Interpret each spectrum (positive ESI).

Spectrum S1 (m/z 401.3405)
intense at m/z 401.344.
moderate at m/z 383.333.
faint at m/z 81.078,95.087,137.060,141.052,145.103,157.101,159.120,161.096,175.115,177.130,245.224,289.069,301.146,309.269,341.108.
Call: Composition C27H45O2+; not identified further. (p = 0.93). RT = 3.4 min.
Structure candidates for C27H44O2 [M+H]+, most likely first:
  CC(C)CCCC(C)C1CCC2C3=C(CCC21C)C1(C)CCC(O)CC1CC3=O, p=0.12
  cholesta-5,7-dien-3beta,4beta-diol, CC(C)CCCC(C)C1CCC2C3=CC=C4C(O)C(O)CCC4(C)C3CCC21C, p=0.08
  CC(C)CCCC(C)C1CCC2C3=C(C(=O)CC21C)C1(C)CCC(O)CC1CC3, p=0.07
  5.alpha.Cholest-7-ene-3.beta.ol-6-one, CC(C)CCCC(C)C1CCC2C3=CC(=O)C4CC(O)CCC4(C)C3CCC21C, p=0.04
  something else, p=0.69
Peaks:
  m/z 137.060 C8H9O2+
  m/z 157.101 C12H13+
  m/z 383.333 C27H43O+ (H2O lost)
  m/z 401.344 precursor

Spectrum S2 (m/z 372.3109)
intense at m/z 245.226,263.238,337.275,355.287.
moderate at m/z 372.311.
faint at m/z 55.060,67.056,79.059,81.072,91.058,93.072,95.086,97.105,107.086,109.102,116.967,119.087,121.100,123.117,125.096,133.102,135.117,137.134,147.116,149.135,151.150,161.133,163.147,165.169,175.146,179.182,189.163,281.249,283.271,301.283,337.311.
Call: Composition C21H42NO4+; not identified further. (p = 1.00). RT = 2.3 min.
Peaks:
  m/z 95.086 C7H11+
  m/z 107.086 C8H11+
  m/z 109.102 C8H13+
  m/z 123.117 C9H15+
  m/z 133.102 C10H13+
  m/z 135.117 C10H15+
  m/z 137.134 C10H17+
  m/z 161.133 C12H17+
  m/z 189.163 C14H21+ (C7H21NO4 lost)
  m/z 245.226 C18H29+ (C3H13NO4 lost)
  m/z 263.238 C18H31O+ (C3H11NO3 lost)
  m/z 337.275 C21H37O3+ (H2O + NH3 lost)
  m/z 355.287 C21H39O4+ (NH3 lost)
  m/z 372.311 precursor

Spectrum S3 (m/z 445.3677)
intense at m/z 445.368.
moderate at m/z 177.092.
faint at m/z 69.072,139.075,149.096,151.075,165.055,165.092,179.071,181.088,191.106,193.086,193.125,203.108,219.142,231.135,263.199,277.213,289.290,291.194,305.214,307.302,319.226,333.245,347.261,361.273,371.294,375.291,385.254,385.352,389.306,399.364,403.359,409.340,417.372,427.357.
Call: Composition C29H49O3+; not identified further. (p = 0.98). RT = 3.5 min.
Peaks:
  m/z 139.075 C8H11O2+
  m/z 149.096 C10H13O+
  m/z 151.075 C9H11O2+
  m/z 165.055 C9H9O3+
  m/z 165.092 C10H13O2+
  m/z 177.092 C11H13O2+
  m/z 179.071 C10H11O3+
  m/z 191.106 C12H15O2+
  m/z 193.086 C11H13O3+
  m/z 203.108 C13H15O2+
  m/z 289.290 C21H37+ (C8H12O3 lost)
  m/z 307.302 C21H39O+ (C8H10O2 lost)
  m/z 319.226 C20H31O3+ (C9H18 lost)
  m/z 333.245 C21H33O3+ (C8H16 lost)
  m/z 347.261 C22H35O3+ (C7H14 lost)
  m/z 361.273 C23H37O3+ (C6H12 lost)
  m/z 371.294 C25H39O2+ (C4H10O lost)
  m/z 375.291 C24H39O3+ (C5H10 lost)
  m/z 389.306 C25H41O3+ (C4H8 lost)
  m/z 399.364 C28H47O+ (CH2O2 lost)
  m/z 403.359 C27H47O2+ (C2H2O lost)
  m/z 417.372 C28H49O2+ (CO lost)
  m/z 427.357 C29H47O2+ (H2O lost)
  m/z 445.368 precursor

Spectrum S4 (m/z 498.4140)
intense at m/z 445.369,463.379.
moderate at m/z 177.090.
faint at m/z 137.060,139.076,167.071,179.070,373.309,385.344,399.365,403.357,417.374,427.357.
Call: C29H56NO5+; most likely C29H52O5 as [M+NH4]+. No structure assigned. (p = 0.98). RT = 3.4 min.
Peaks:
  m/z 177.090 C11H13O2+
  m/z 399.365 C28H47O+ (CH9NO4 lost)
  m/z 403.357 C27H47O2+ (C2H9NO3 lost)
  m/z 417.374 C28H49O2+ (CH7NO3 lost)
  m/z 427.357 C29H47O2+ (H9NO3 lost)
  m/z 445.369 C29H49O3+ (2 H2O + NH3 lost)
  m/z 463.379 C29H51O4+ (H2O + NH3 lost)

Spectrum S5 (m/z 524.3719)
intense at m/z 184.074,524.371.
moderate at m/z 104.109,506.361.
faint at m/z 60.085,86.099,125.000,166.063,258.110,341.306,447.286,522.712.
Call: Level 3: LPC 18:0 | C26H54NO7P | [M+H]+. The spectrum gives chain length, not branching or attachment site. RT = 2.4 min.
Peaks:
  m/z 125.000 C2H6O4P+
  m/z 184.074 C5H15NO4P+
  m/z 258.110 C8H21NO6P+
  m/z 341.306 C21H41O3+ (C5H14NO4P lost)
  m/z 447.286 C23H44O6P+ (C3H11NO lost)
  m/z 506.361 C26H53NO6P+ (H2O lost)
  m/z 524.371 precursor

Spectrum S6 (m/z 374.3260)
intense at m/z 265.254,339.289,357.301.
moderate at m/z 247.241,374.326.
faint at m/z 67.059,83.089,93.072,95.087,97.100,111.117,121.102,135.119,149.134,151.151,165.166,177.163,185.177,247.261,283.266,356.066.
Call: [M+NH4]+ of MG 18:1, C21H40O4. (p = 0.90). RT = 2.9 min.
Peaks:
  m/z 95.087 C7H11+
  m/z 121.102 C9H13+
  m/z 149.134 C11H17+
  m/z 177.163 C13H21+ (C8H23NO4 lost)
  m/z 265.254 C18H33O+ (C3H11NO3 lost)
  m/z 339.289 C21H39O3+ (H2O + NH3 lost)
  m/z 357.301 C21H41O4+ (NH3 lost)
  m/z 374.326 precursor

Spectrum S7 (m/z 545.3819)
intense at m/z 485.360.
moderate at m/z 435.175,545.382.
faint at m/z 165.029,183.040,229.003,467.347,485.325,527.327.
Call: C31H54NaO6+; most likely C31H54O6 as [M+Na]+. No structure assigned. (p = 0.90). RT = 3.0 min.
Peaks:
  m/z 485.360 C29H50NaO4+ (C2H4O2 lost)
  m/z 545.382 precursor

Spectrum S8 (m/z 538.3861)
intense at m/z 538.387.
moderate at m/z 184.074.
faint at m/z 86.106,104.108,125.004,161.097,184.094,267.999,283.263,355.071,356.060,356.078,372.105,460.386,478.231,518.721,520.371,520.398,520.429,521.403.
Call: [M+H]+ of LPC 19:0, C27H56NO7P (rule-based lipid annotation). RT = 2.9 min.
Peaks:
  m/z 104.108 C5H14NO+
  m/z 161.097 C11H13O+
  m/z 184.074 C5H15NO4P+
  m/z 283.263 C18H35O2+
  m/z 538.387 precursor

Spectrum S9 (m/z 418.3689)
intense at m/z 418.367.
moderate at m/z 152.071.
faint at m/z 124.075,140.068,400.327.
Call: Composition C27H48NO2+; not identified further. (p = 0.92). RT = 3.1 min.
Peaks:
  m/z 124.075 C7H10NO+
  m/z 152.071 C8H10NO2+
  m/z 418.367 precursor

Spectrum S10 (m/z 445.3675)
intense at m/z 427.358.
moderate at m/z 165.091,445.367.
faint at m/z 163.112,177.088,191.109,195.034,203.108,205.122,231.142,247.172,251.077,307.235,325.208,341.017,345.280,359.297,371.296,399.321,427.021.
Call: Composition C29H49O3+; not identified further. (p = 1.00). RT = 2.5 min.
Peaks:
  m/z 165.091 C10H13O2+
  m/z 203.108 C13H15O2+
  m/z 205.122 C13H17O2+
  m/z 345.280 C23H37O2+ (C6H12O lost)
  m/z 427.358 C29H47O2+ (H2O lost)
  m/z 445.367 precursor

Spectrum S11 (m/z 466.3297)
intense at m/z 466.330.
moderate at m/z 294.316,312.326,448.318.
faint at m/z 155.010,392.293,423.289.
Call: Composition C23H49NO6P+; not identified further. Class: Glycerophospholipids. (p = 1.00). RT = 2.8 min.
Peaks:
  m/z 155.010 C3H8O5P+
  m/z 294.316 C20H40N+ (C3H9O6P lost)
  m/z 312.326 C20H42NO+ (C3H7O5P lost)
  m/z 392.293 C20H43NO4P+ (C3H6O2 lost)
  m/z 448.318 C23H47NO5P+ (H2O lost)
  m/z 466.330 precursor

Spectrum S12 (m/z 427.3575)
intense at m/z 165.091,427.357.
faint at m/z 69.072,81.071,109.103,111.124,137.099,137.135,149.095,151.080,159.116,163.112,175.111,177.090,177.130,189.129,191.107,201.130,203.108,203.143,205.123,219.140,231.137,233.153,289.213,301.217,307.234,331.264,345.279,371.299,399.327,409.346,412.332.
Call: Composition C29H47O2+; not identified further. (p = 0.99) Possibly an in-source product of S10. RT = 2.5 min.
Peaks:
  m/z 163.112 C11H15O+
  m/z 165.091 C10H13O2+
  m/z 191.107 C12H15O2+
  m/z 203.108 C13H15O2+
  m/z 203.143 C14H19O+
  m/z 205.123 C13H17O2+
  m/z 331.264 C22H35O2+ (C7H12 lost)
  m/z 345.279 C23H37O2+ (C6H10 lost)
  m/z 409.346 C29H45O+ (H2O lost)
  m/z 427.357 precursor

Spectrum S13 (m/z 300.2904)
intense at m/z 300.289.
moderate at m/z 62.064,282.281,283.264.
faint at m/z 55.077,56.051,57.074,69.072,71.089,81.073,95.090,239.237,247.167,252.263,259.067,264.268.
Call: C18H38NO2+; most likely C18H37NO2 as [M+H]+. No structure assigned. (p = 0.98). RT = 2.3 min.
Structure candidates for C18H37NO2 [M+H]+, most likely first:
  Palmitoylethanolamide, CCCCCCCCCCCCCCCC(=O)NCCO, p=0.30
  2-aminoethyl hexadecanoate, CCCCCCCCCCCCCCCC(=O)OCCN, p=0.05
  something else, p=0.65
Peaks:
  m/z 56.051 C3H6N+
  m/z 239.237 C16H31O+ (C2H7NO lost)
  m/z 264.268 C18H34N+ (2 H2O lost)
  m/z 282.281 C18H36NO+ (H2O lost)
  m/z 283.264 C18H35O2+ (NH3 lost)
  m/z 300.289 precursor

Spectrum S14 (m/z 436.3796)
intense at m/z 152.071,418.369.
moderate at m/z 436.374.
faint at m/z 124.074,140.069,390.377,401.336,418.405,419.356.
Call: Composition C27H50NO3+; not identified further. (p = 0.99). RT = 3.0 min.
Peaks:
  m/z 152.071 C8H10NO2+
  m/z 418.369 C27H48NO2+ (H2O lost)

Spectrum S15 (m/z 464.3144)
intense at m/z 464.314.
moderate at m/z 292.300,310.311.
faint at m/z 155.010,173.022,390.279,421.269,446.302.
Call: [M+H]+ of LPE O-18:2, C23H46NO6P. (p = 0.95). RT = 2.2 min.
Peaks:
  m/z 292.300 C20H38N+ (C3H9O6P lost)
  m/z 310.311 C20H40NO+ (C3H7O5P lost)
  m/z 390.279 C20H41NO4P+ (C3H6O2 lost)
  m/z 446.302 C23H45NO5P+ (H2O lost)
  m/z 464.314 precursor

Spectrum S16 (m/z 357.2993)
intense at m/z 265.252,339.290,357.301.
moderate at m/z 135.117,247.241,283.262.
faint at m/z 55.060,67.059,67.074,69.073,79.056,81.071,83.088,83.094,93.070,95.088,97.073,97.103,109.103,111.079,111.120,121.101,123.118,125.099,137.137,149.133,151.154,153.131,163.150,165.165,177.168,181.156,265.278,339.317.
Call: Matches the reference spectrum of MG 18:1: C21H40O4, ion [M+H]+. RT = 2.8 min.
Peaks:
  m/z 81.071 C6H9+
  m/z 93.070 C7H9+
  m/z 121.101 C9H13+
  m/z 135.117 C10H15+
  m/z 149.133 C11H17+
  m/z 247.241 C18H31+ (C3H10O4 lost)
  m/z 265.252 C18H33O+ (C3H8O3 lost)
  m/z 283.262 C18H35O2+ (C3H6O2 lost)
  m/z 339.290 C21H39O3+ (H2O lost)
  m/z 357.301 precursor

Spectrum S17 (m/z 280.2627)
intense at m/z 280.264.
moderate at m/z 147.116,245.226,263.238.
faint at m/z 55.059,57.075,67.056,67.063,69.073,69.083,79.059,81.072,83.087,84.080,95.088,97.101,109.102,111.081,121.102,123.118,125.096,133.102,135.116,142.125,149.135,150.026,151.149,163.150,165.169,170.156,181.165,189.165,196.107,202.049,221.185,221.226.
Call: Composition C18H34NO+; not identified further. (p = 0.99). RT = 2.1 min.
Peaks:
  m/z 84.080 C5H10N+ (C13H24O lost)
  m/z 97.101 C7H13+ (C11H21NO lost)
  m/z 109.102 C8H13+ (C10H21NO lost)
  m/z 111.081 C7H11O+ (C11H23N lost)
  m/z 121.102 C9H13+ (C9H21NO lost)
  m/z 125.096 C8H13O+ (C10H21N lost)
  m/z 133.102 C10H13+ (C8H21NO lost)
  m/z 147.116 C11H15+ (C7H19NO lost)
  m/z 151.149 C11H19+ (C7H15NO lost)
  m/z 221.226 C16H29+ (C2H5NO lost)
  m/z 245.226 C18H29+ (H2O + NH3 lost)
  m/z 263.238 C18H31O+ (NH3 lost)
  m/z 280.264 precursor

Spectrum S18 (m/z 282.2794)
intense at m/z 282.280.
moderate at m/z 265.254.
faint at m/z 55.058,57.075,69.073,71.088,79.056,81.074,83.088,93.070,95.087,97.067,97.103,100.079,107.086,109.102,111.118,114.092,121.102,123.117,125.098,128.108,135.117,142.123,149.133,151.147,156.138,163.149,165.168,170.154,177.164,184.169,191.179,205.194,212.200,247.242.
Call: C18H36NO+; most likely C18H35NO as [M+H]+. No structure assigned. Class: Fatty Acyls. (p = 0.90). RT = 2.7 min.
Peaks:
  m/z 93.070 C7H9+ (C11H27NO lost)
  m/z 107.086 C8H11+ (C10H25NO lost)
  m/z 109.102 C8H13+ (C10H23NO lost)
  m/z 114.092 C6H12NO+ (C12H24 lost)
  m/z 121.102 C9H13+ (C9H23NO lost)
  m/z 123.117 C9H15+ (C9H21NO lost)
  m/z 128.108 C7H14NO+ (C11H22 lost)
  m/z 135.117 C10H15+ (C8H21NO lost)
  m/z 142.123 C8H16NO+ (C10H20 lost)
  m/z 149.133 C11H17+ (C7H19NO lost)
  m/z 156.138 C9H18NO+ (C9H18 lost)
  m/z 170.154 C10H20NO+ (C8H16 lost)
  m/z 184.169 C11H22NO+ (C7H14 lost)
  m/z 205.194 C15H25+ (C3H11NO lost)
  m/z 212.200 C13H26NO+ (C5H10 lost)
  m/z 247.242 C18H31+ (H2O + NH3 lost)
  m/z 265.254 C18H33O+ (NH3 lost)
  m/z 282.280 precursor

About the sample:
Species: Rattus norvegicus
Method: QTOF positive mode
Material: mammary gland fat pad
Study: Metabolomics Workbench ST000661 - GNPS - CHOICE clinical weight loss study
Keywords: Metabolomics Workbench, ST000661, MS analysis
